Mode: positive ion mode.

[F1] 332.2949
62.8955 2
62.8994 2
73.9075 2
91.0541 100 C7H7+
176.9712 2
240.2327 23 C15H30NO+
332.2956 24 C22H38NO+ (precursor)
Result: Composition C22H38NO+; not identified further. Retention 8.3 min.
Candidates for C22H37NO [M+H]+, with the chance of each: N-Benzylpentadecanamide, CCCCCCCCCCCCCCC(=O)NCc1ccccc1 13%; none of these 87%

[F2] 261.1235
68.0493 21 C4H6N+
70.0650 33 C4H8N+
86.0599 34 C4H8NO+
98.0600 10 C5H8NO+
107.0491 13 C7H7O+
114.0549 17 C5H8NO2+
120.0807 100 C8H10N+
136.0758 25 C8H10NO+
170.0689 4
261.1246 8 C14H17N2O3+ (precursor)
Result: Likely formula C14H16N2O3 ([M+H]+, ion C14H17N2O3+). Retention 8.3 min.
Candidates for C14H16N2O3 [M+H]+, with the chance of each: cyclo(Phe-4-Hyp), O=C1C(Cc2ccccc2)N=C(O)C2CC(O)CN12 30%; cyclo(tyrosyl-prolyl), O=C1NC(Cc2ccc(O)cc2)C(=O)N2CCCC12 27%; cyclo(-L-Phe-D-6-Hyp), O=C1C(Cc2ccccc2)N=C(O)C2(O)CCCN12 9%; O=C1NC(Cc2ccccc2)C(=O)N2CCC(O)C12 3%; none of these 31%

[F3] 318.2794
58.0651 7 C3H8N+
67.0542 5 C5H7+
84.0807 10 C5H10N+
91.0541 83 C7H7+
109.1011 10 C8H13+
127.1116 5 C8H15O+
136.1120 5 C9H14N+
183.1742 100 C12H23O+
226.2165 7 C14H28NO+
318.2788 20 C21H36NO+ (precursor)
Result: Composition C21H36NO+; not identified further. Retention 8.3 min.

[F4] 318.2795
67.0542 2
69.0700 24 C5H9+
83.0856 12 C6H11+
91.0543 100 C7H7+
97.1013 12 C7H13+
111.1168 4 C8H15+
136.1123 44 C9H14N+
183.1747 17 C12H23O+
212.2377 9 C14H30N+
228.2330 7 C14H30NO+
Result: Composition C21H36NO+; not identified further. Retention 8.3 min.

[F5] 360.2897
71.0489 12 C4H7O+
81.0695 8 C6H9+
91.0539 51 C7H7+
95.0852 5 C7H11+
123.1166 4 C9H15+
147.1164 5 C11H15+
207.1744 6 C14H23O+
225.1850 100 C14H25O2+
268.2275 11 C16H30NO2+
360.2901 19 C23H38NO2+ (precursor)
Result: Composition C23H38NO2+; not identified further. Retention 8.4 min.

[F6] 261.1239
68.0493 20 C4H6N+
70.0650 32 C4H8N+
86.0599 34 C4H8NO+
98.0600 9 C5H8NO+
107.0490 14 C7H7O+
114.0549 15 C5H8NO2+
120.0807 100 C8H10N+
136.0758 24 C8H10NO+
170.0690 4
261.1248 9 C14H17N2O3+ (precursor)
Result: Likely formula C14H16N2O3 ([M+H]+, ion C14H17N2O3+). Retention 8.4 min.
Candidates for C14H16N2O3 [M+H]+, with the chance of each: cyclo(Phe-4-Hyp), O=C1C(Cc2ccccc2)N=C(O)C2CC(O)CN12 30%; cyclo(tyrosyl-prolyl), O=C1NC(Cc2ccc(O)cc2)C(=O)N2CCCC12 27%; cyclo(-L-Phe-D-6-Hyp), O=C1C(Cc2ccccc2)N=C(O)C2(O)CCCN12 9%; O=C1NC(Cc2ccccc2)C(=O)N2CCC(O)C12 3%; none of these 31%

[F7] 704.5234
81.0706 7 C6H9+
83.0864 6 C6H11+
89.0604 8
93.0712 7
95.0868 15
109.1024 7
121.0667 11
133.0876 5
135.1187 5
563.5146 100 C33H72O4P+
Result: Composition C38H75NO8P+; not identified further. Retention 8.4 min.

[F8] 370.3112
91.0540 100 C7H7+
95.0853 2
96.0440 2
114.1272 3
121.0644 3
144.0653 6
235.2054 4 C16H27O+
278.2477 48 C18H32NO+
278.2820 3
370.3101 54 C25H40NO+ (precursor)
Result: Best ion formula, uncertain: C25H40NO+. Retention 8.4 min.
Candidates for C25H40NO [M]+, with the chance of each: C[N+](C)(CCCCCCCCCCCCc1ccco1)Cc1ccccc1 (in silico) 10%; none of these 90%

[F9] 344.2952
67.0541 3
84.0806 3
89.0598 3
91.0541 100 C7H7+
95.0854 2
105.0699 3
240.2329 5 C15H30NO+
241.2361 23
252.2328 21 C16H30NO+
344.2960 31 C23H38NO+ (precursor)
Result: Composition C23H38NO+; not identified further. Retention 8.4 min.

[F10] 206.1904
91.0539 18 C7H7+
93.0570 36 C6H7N+•
94.0647 19 C6H8N+
106.0648 11 C7H8N+
107.0727 2
120.0800 2 C8H10N+
206.1904 100 C14H24N+ (precursor)
Result: Likely formula C14H23N ([M+H]+, ion C14H24N+). Retention 8.5 min.
Candidates for C14H23N [M+H]+, with the chance of each: 4-nonylpyridine, CCCCCCCCCc1ccncc1 4%; 3-nonylpyridine, CCCCCCCCCc1cccnc1 4%; 4-octylaniline, CCCCCCCCc1ccc(N)cc1 4%; none of these 88%

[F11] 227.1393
68.0493 43 C4H6N+
70.0650 11 C4H8N+
72.0442 6 C3H6NO+
86.0599 75 C4H8NO+
86.0962 100 C5H12N+
114.0549 20 C5H8NO2+
114.0912 6 C6H12NO+
136.1121 6 C9H14N+
153.1385 7 C9H17N2+
227.1396 13 C11H19N2O3+ (precursor)
Result: Level 3: C11H18N2O3 | [M+H]+ | cyclo(L-Leu-L-4-Hyp) or isomer | CC(C)CC1NC(=O)C2CC(O)CN2C1=O. Retention 8.5 min.

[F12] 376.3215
91.0541 100 C7H7+
119.9094 3
284.2599 22
315.1445 3
376.3237 37 C24H42NO2+ (precursor)
Result: Composition C24H42NO2+; not identified further. Retention 8.5 min.

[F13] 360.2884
67.0544 6 C5H7+
71.0489 21 C4H7O+
84.0808 11 C5H10N+
91.0541 100 C7H7+
97.0651 6 C6H9O+
136.1115 8 C9H14N+
142.1221 5 C8H16NO+
207.1745 6 C14H23O+
268.2284 21
360.2915 46 C23H38NO2+ (precursor)
Result: Composition C23H38NO2+; not identified further. Likely class: Benzene and substituted derivatives. Retention 8.5 min.

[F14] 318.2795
58.0650 100 C3H8N+
67.0543 2
72.0806 2
81.0698 9 C6H9+
83.0853 2
91.0541 82 C7H7+
95.0854 12 C7H11+
98.0599 4 C5H8NO+
137.1326 3
318.2805 32 C21H36NO+ (precursor)
Result: Composition C21H36NO+; not identified further. Retention 8.5 min.

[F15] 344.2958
69.0698 2
71.0853 2
81.0696 2
91.0540 100 C7H7+
92.0574 4
95.0852 4 C7H11+
134.0965 3
209.1908 2
252.2324 20 C16H30NO+
344.2966 33 C23H38NO+ (precursor)
Result: Composition C23H38NO+; not identified further. Retention 8.5 min.

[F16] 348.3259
84.0807 1
91.0541 100 C7H7+
92.0575 1
238.2532 3
240.2688 7 C16H34N+
256.2637 29 C16H34NO+
348.3263 40 C23H42NO+ (precursor)
Result: Likely formula C23H42NO ([M]+, ion C23H42NO+). Retention 8.6 min.
Candidates for C23H42NO [M]+, with the chance of each: CCCCCCCCCCCCC(O)C[N+](C)(C)Cc1ccccc1 (in silico) 16%; none of these 84%

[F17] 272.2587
57.0697 4 C4H9+
58.0649 100 C3H8N+
71.0853 1
104.0704 1
212.2373 39 C14H30N+
272.2587 29 C16H34NO2+ (precursor)
Result: Composition C16H34NO2+; not identified further. May be an in-source fragment. Retention 8.6 min.

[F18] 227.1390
68.0493 47 C4H6N+
70.0649 10 C4H8N+
72.0441 5 C3H6NO+
86.0598 75 C4H8NO+
86.0962 100 C5H12N+
114.0548 22 C5H8NO2+
114.0912 7 C6H12NO+
136.1121 7 C9H14N+
153.1385 7 C9H17N2+
227.1395 14 C11H19N2O3+ (precursor)
Result: C11H18N2O3, [M+H]+: cyclo(L-Leu-L-4-Hyp) or an isomer (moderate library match). CC(C)CC1NC(=O)C2CC(O)CN2C1=O. Retention 8.7 min.

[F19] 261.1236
68.0493 21 C4H6N+
70.0650 33 C4H8N+
86.0599 31 C4H8NO+
98.0599 9 C5H8NO+
107.0491 12 C7H7O+
114.0550 17 C5H8NO2+
120.0808 100 C8H10N+
136.0758 26 C8H10NO+
170.0691 5
261.1256 7 C14H17N2O3+ (precursor)
Result: Likely formula C14H16N2O3 ([M+H]+, ion C14H17N2O3+). Retention 8.7 min.
Candidates for C14H16N2O3 [M+H]+, with the chance of each: cyclo(Phe-4-Hyp), O=C1C(Cc2ccccc2)N=C(O)C2CC(O)CN12 30%; cyclo(tyrosyl-prolyl), O=C1NC(Cc2ccc(O)cc2)C(=O)N2CCCC12 27%; cyclo(-L-Phe-D-6-Hyp), O=C1C(Cc2ccccc2)N=C(O)C2(O)CCCN12 9%; O=C1NC(Cc2ccccc2)C(=O)N2CCC(O)C12 3%; none of these 31%

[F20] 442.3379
71.0854 17 C5H11+
83.0490 10 C5H7O+
89.0595 100 C4H9O2+
101.0596 12 C5H9O2+
133.0859 59 C6H13O3+
177.0550 13
177.1126 8 C8H17O4+
239.1494 9 C10H23O6+
313.1877 13
339.3096 17
Result: Likely formula C21H44O8 ([M+NH4]+, ion C21H48NO8+). Likely class: Glycerolipids. Retention 8.8 min.
Candidates for C21H44O8 [M+NH4]+, with the chance of each: CCCCC(CC)COCC(O)COCCOCCOCCOCCOCCO (in silico) 15%; CCCCCCCCOCC(O)COCCOCCOCCOCCOCCO (in silico) 4%; none of these 81%

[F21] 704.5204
81.0709 10
83.0861 4 C6H11+
89.0608 20
95.0867 14
109.1025 6
121.1025 4
123.1179 4
133.0877 9
135.1183 4
563.5140 100 C33H72O4P+
Result: Composition C38H75NO8P+; not identified further. Retention 8.8 min.

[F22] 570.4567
73.0284 5 C3H5O2+
87.0438 8 C4H7O2+
89.0596 100 C4H9O2+
133.0859 62 C6H13O3+
177.1126 13 C8H17O4+
273.9554 3
283.1750 4 C12H27O7+
371.2289 35
447.1915 3
502.0560 3
Result: Likely formula C29H60O9 ([M+NH4]+, ion C29H64NO9+). Likely class: Organooxygen compounds. Retention 9.0 min.
Candidates for C29H60O9 [M+NH4]+, with the chance of each: CCCCCCCCCCCC(C)OCCOCCOCCOCCOCCOCCOCCOCCO 26%; CCCCCCCCCCCCCOCCOCCOCCOCCOCCOCCOCCOCCO 14%; CCCCCCCCCCC(CC)OCCOCCOCCOCCOCCOCCOCCOCCO (in silico) 4%; CCCCCCC(CCCCCC)OCCOCCOCCOCCOCCOCCOCCOCCO (in silico) 3%; none of these 53%

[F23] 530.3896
71.0855 20 C5H11+
87.0439 10 C4H7O2+
89.0596 100 C4H9O2+
101.0597 16 C5H9O2+
119.0703 7 C5H11O3+
133.0860 52 C6H13O3+
163.0965 7 C7H15O4+
177.1122 9 C8H17O4+
401.2390 8
513.3644 7 C25H53O10+
Result: Likely formula C25H52O10 ([M+NH4]+, ion C25H56NO10+). Retention 9.0 min.
Candidates for C25H52O10 [M+NH4]+, with the chance of each: CCCCCCCCOCC(O)COCCOCCOCCOCCOCCOCCOCCO (in silico) 6%; CCCCC(CC)COCC(O)COCCOCCOCCOCCOCCOCCOCCO (in silico) 4%; none of these 90%

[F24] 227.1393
68.0493 41 C4H6N+
70.0649 8 C4H8N+
72.0442 7 C3H6NO+
86.0599 73 C4H8NO+
86.0963 100 C5H12N+
114.0550 22 C5H8NO2+
114.0913 7 C6H12NO+
139.0868 6
153.1387 7 C9H17N2+
227.1398 13 C11H19N2O3+ (precursor)
Result: Tentative: cyclo(L-Leu-L-4-Hyp) (C11H18N2O3, [M+H]+), CC(C)CC1NC(=O)C2CC(O)CN2C1=O, or a close isomer. Retention 9.0 min.

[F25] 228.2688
55.9342 9
57.0698 49 C4H9+
68.0494 14
70.0650 8
71.0852 13 C5H11+
86.0597 16
86.0963 19 C5H12N+
87.0632 8
87.0996 14
228.2692 100 C15H34N+ (precursor)
Result: Composition C15H34N+; not identified further. Retention 9.1 min.

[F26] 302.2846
58.0653 32 C3H8N+
67.0544 1
69.0700 2
83.0856 2
84.0809 3
91.0543 100 C7H7+
95.0857 2
97.1013 1
210.2218 20 C14H28N+
302.2842 22 C21H36N+ (precursor)
Result: Composition C21H36N+; not identified further. Retention 9.1 min.

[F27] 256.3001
55.0539 7 C4H7+
57.0696 30 C4H9+
58.0649 18 C3H8N+
67.0538 5
69.0695 5 C5H9+
71.0852 13 C5H11+
81.0694 5
95.0851 5
144.1743 32 C9H22N+
256.2998 100 C17H38N+ (precursor)
Result: Composition C17H38N+; not identified further. Retention 9.1 min.

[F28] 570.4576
73.0283 7 C3H5O2+
87.0437 7 C4H7O2+
89.0595 100 C4H9O2+
133.0859 59 C6H13O3+
147.1009 3
177.1122 14 C8H17O4+
183.1744 10 C12H23O+
221.1391 4
327.2021 6
371.2287 34
Result: Likely formula C29H60O9 ([M+NH4]+, ion C29H64NO9+). Retention 9.1 min.
Candidates for C29H60O9 [M+NH4]+, with the chance of each: CCCCCCCCCCCC(C)OCCOCCOCCOCCOCCOCCOCCOCCO 26%; CCCCCCCCCCCCCOCCOCCOCCOCCOCCOCCOCCOCCO 14%; CCCCCCCCCCC(CC)OCCOCCOCCOCCOCCOCCOCCOCCO (in silico) 4%; CCCCCCC(CCCCCC)OCCOCCOCCOCCOCCOCCOCCOCCO (in silico) 3%; none of these 53%

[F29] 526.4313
87.0440 4
89.0595 100
133.0858 69
140.0681 8
177.1122 12
183.1749 10 C12H23O+
221.1389 4
283.1756 5 C12H27O7+
327.2024 54
327.2415 5
Result: Likely formula C27H56O8 ([M+NH4]+, ion C27H60NO8+). Retention 9.1 min.
Candidates for C27H56O8 [M+NH4]+, with the chance of each: CCCCCCCCCCCCCOCCOCCOCCOCCOCCOCCOCCO 19%; CCCCCCCCCCCC(C)OCCOCCOCCOCCOCCOCCOCCO (in silico) 10%; none of these 71%

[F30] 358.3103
67.0541 2
81.0696 3
84.0806 7 C5H10N+
91.0540 100 C7H7+
95.0854 2
111.0802 2
139.1117 4
223.2057 13 C15H27O+
266.2477 30 C17H32NO+
358.3097 40 C24H40NO+ (precursor)
Result: Best ion formula, uncertain: C24H40NO+. Retention 9.1 min.

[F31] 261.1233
68.0493 21 C4H6N+
70.0649 33 C4H8N+
86.0599 32 C4H8NO+
98.0598 9 C5H8NO+
107.0491 13 C7H7O+
114.0549 15 C5H8NO2+
120.0807 100 C8H10N+
136.0757 25 C8H10NO+
170.0691 5
261.1258 8 C14H17N2O3+ (precursor)
Result: Likely formula C14H16N2O3 ([M+H]+, ion C14H17N2O3+). Retention 9.2 min.
Candidates for C14H16N2O3 [M+H]+, with the chance of each: cyclo(Phe-4-Hyp), O=C1C(Cc2ccccc2)N=C(O)C2CC(O)CN12 30%; cyclo(tyrosyl-prolyl), O=C1NC(Cc2ccc(O)cc2)C(=O)N2CCCC12 27%; cyclo(-L-Phe-D-6-Hyp), O=C1C(Cc2ccccc2)N=C(O)C2(O)CCCN12 9%; O=C1NC(Cc2ccccc2)C(=O)N2CCC(O)C12 3%; none of these 31%

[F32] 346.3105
67.0542 7 C5H7+
69.0699 5 C5H9+
71.0491 18 C4H7O+
81.0698 11 C6H9+
91.0542 16 C7H7+
95.0855 16 C7H11+
109.1012 7 C8H13+
136.1122 11 C9H14N+
211.2060 100 C14H27O+
346.3112 8 C23H40NO+ (precursor)
Result: Likely formula C23H40NO ([M]+, ion C23H40NO+). Retention 9.2 min.
Candidates for C23H40NO [M]+, with the chance of each: CCCCCCCCCCC(=O)CCC[N+](C)(C)Cc1ccccc1 (in silico) 17%; none of these 83%

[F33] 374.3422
91.0539 100 C7H7+
92.0572 3
266.2846 2
268.3001 8 C18H38N+
275.1776 2
284.2592 2
284.2949 31 C18H38NO+
292.2033 2
293.1874 2
302.1871 4
Result: Composition C25H44NO+; not identified further. Retention 9.2 min.
Candidates for C25H43NO [M+H]+, with the chance of each: n-benzyloctadecanamide, CCCCCCCCCCCCCCCCCC(=O)NCc1ccccc1 41%; none of these 59%

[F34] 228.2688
55.0542 2
57.0698 100 C4H9+
69.0698 1
71.0854 24 C5H11+
85.1010 8 C6H13+
228.2686 99 C15H34N+ (precursor)
Result: Composition C15H34N+; not identified further. Likely class: Organonitrogen compounds. Retention 9.3 min.

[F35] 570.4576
87.0440 4 C4H7O2+
89.0595 100 C4H9O2+
133.0859 59 C6H13O3+
149.0234 20 C8H5O3+
177.1123 10 C8H17O4+
235.0967 5
283.1762 4
301.2022 15
327.2018 5 C14H31O8+
371.2291 37
Result: Likely formula C29H60O9 ([M+NH4]+, ion C29H64NO9+). Likely class: Organooxygen compounds. Retention 9.4 min.
Candidates for C29H60O9 [M+NH4]+, with the chance of each: CCCCCCCCCCCC(C)OCCOCCOCCOCCOCCOCCOCCOCCO 26%; CCCCCCCCCCCCCOCCOCCOCCOCCOCCOCCOCCOCCO 14%; CCCCCCCCCCC(CC)OCCOCCOCCOCCOCCOCCOCCOCCO (in silico) 4%; CCCCCCC(CCCCCC)OCCOCCOCCOCCOCCOCCOCCOCCO (in silico) 3%; none of these 53%

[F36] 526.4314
87.0440 3
89.0597 100
133.0861 62
177.1128 12
183.1753 4
221.1393 3
239.1496 5 C10H23O6+
283.1765 7
327.2032 48
526.4251 4 C27H60NO8+ (precursor)
Result: Likely formula C27H56O8 ([M+NH4]+, ion C27H60NO8+). Likely class: Organooxygen compounds. Retention 9.4 min.
Candidates for C27H56O8 [M+NH4]+, with the chance of each: CCCCCCCCCCCCCOCCOCCOCCOCCOCCOCCOCCO 19%; CCCCCCCCCCCC(C)OCCOCCOCCOCCOCCOCCOCCO (in silico) 10%; none of these 71%

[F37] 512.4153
87.0441 4
89.0596 100 C4H9O2+
91.0544 6 C7H7+
133.0860 66 C6H13O3+
177.1128 14 C8H17O4+
195.1214 4
239.1508 3
283.1757 22 C12H27O7+
327.2029 40
512.4162 3 C26H58NO8+ (precursor)
Result: Likely formula C26H54O8 ([M+NH4]+, ion C26H58NO8+). Retention 9.5 min.
Candidates for C26H54O8 [M+NH4]+, with the chance of each: Dodecylheptaglycol, CCCCCCCCCCCCOCCOCCOCCOCCOCCOCCOCCO 30%; CCCCCCCCCCC(C)OCCOCCOCCOCCOCCOCCOCCO (in silico) 5%; none of these 65%

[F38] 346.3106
67.0542 5 C5H7+
69.0697 6 C5H9+
81.0698 7 C6H9+
84.0806 24 C5H10N+
91.0541 100 C7H7+
95.0854 8 C7H11+
109.1009 6 C8H13+
211.2054 8 C14H27O+
254.2477 70 C16H32NO+
346.3099 58 C23H40NO+ (precursor)
Result: Likely formula C23H40NO ([M]+, ion C23H40NO+). Likely class: Benzene and substituted derivatives. Retention 9.5 min.
Candidates for C23H40NO [M]+, with the chance of each: CC(=O)CCCCCCCCCCCC[N+](C)(C)Cc1ccccc1 6%; CCCCCCCCCCCC(=O)CC[N+](C)(C)Cc1ccccc1 (in silico) 4%; CCCCCCCCC(=O)CCCCC[N+](C)(C)Cc1ccccc1 (in silico) 3%; none of these 87%

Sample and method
Species: Escherichia coli
MS platform: Orbitrap ID-X
Run details: extract: butanol; method: Orbitrap ID-X LC-MS/MS
Project: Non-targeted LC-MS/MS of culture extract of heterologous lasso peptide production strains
